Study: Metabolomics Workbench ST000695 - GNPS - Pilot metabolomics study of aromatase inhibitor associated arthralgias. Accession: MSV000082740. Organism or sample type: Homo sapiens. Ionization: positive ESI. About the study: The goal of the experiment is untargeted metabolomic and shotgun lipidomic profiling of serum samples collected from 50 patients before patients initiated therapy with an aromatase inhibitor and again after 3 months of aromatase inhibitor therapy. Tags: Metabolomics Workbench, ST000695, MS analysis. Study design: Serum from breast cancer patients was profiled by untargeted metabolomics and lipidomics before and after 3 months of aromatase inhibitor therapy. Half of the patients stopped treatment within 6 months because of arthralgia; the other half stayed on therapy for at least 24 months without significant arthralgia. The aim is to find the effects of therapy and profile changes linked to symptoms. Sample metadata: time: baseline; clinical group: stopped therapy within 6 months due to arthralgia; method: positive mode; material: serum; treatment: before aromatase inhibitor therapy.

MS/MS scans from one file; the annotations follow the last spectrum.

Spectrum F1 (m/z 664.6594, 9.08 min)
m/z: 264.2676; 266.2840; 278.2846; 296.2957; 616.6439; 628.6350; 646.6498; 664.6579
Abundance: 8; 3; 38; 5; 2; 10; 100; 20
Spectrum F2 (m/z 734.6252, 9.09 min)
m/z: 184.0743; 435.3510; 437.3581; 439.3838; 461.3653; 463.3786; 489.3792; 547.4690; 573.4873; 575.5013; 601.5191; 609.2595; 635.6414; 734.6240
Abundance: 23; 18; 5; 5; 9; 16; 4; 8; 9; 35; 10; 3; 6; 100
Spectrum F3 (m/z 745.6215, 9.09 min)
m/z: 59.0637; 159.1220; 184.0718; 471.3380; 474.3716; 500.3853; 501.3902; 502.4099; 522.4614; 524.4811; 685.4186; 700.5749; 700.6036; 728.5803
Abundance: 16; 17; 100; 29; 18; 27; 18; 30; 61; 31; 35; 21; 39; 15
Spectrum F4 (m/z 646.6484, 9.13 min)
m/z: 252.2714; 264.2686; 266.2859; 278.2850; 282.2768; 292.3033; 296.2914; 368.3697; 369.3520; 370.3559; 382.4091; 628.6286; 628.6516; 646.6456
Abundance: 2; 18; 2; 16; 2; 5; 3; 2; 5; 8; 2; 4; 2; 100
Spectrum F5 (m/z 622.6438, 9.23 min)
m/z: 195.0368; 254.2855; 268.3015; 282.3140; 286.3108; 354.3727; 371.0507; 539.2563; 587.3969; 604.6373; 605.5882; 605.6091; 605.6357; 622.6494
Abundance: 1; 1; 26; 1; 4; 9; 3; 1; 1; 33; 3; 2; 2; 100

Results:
F1 (664.6594): C43H86NO3+; most likely C43H85NO3 as [M+H]+. No structure assigned.
Fragment ions: m/z 664.6579 C43H86NO3+ precursor | m/z 646.6498 C43H84NO2+ (H2O lost) | m/z 296.2957 C19H38NO+ | m/z 278.2846 C19H36N+ | m/z 264.2676 C18H34N+
F2 (734.6252): triacylglycerol; TG 42:3; C45H80O6; [M+NH4]+.
Fragment ions: m/z 734.6240 C45H84NO6+ precursor | m/z 601.5191 C39H69O4+ (C6H15NO2 lost) | m/z 575.5013 C37H67O4+ (C8H17NO2 lost) | m/z 573.4873 C37H65O4+ (C8H19NO2 lost) | m/z 547.4690 C35H63O4+ (C10H21NO2 lost) | m/z 489.3792 C30H51NO4+• | m/z 463.3786 C29H51O4+ | m/z 461.3653 C29H49O4+
F3 (745.6215): sphingomyelin; SM 37:1;O2; C42H85N2O6P; [M+H]+.
Fragment ions: m/z 700.6036 C41H83NO5P+ (CH3NO lost) | m/z 522.4614 C29H65NO4P+ | m/z 500.3853 C28H55NO4P+ | m/z 474.3716 C26H53NO4P+
F4 (646.6484): Ion formula C43H84NO2+; adduct and structure open. This ion alone may not settle the call.
Fragment ions: m/z 646.6456 C43H84NO2+ precursor | m/z 278.2850 C19H36N+ | m/z 266.2859 C18H36N+ | m/z 264.2686 C18H34N+
F5 (622.6438): C41H84NO2+; most likely C41H83NO2 as [M+H]+. No structure assigned.
Fragment ions: m/z 622.6494 C41H84NO2+ precursor | m/z 604.6373 C41H82NO+ (H2O lost) | m/z 354.3727 C23H48NO+ | m/z 286.3108 C18H40NO+ | m/z 268.3015 C18H38N+
Candidates for C41H83NO2 [M+H]+, with the chance of each: CCCCCCCCCCCCCCCCCCCCCCC(=O)NC(C)C(O)CCCCCCCCCCCCCCC (in silico), p=19% | other, p=81%
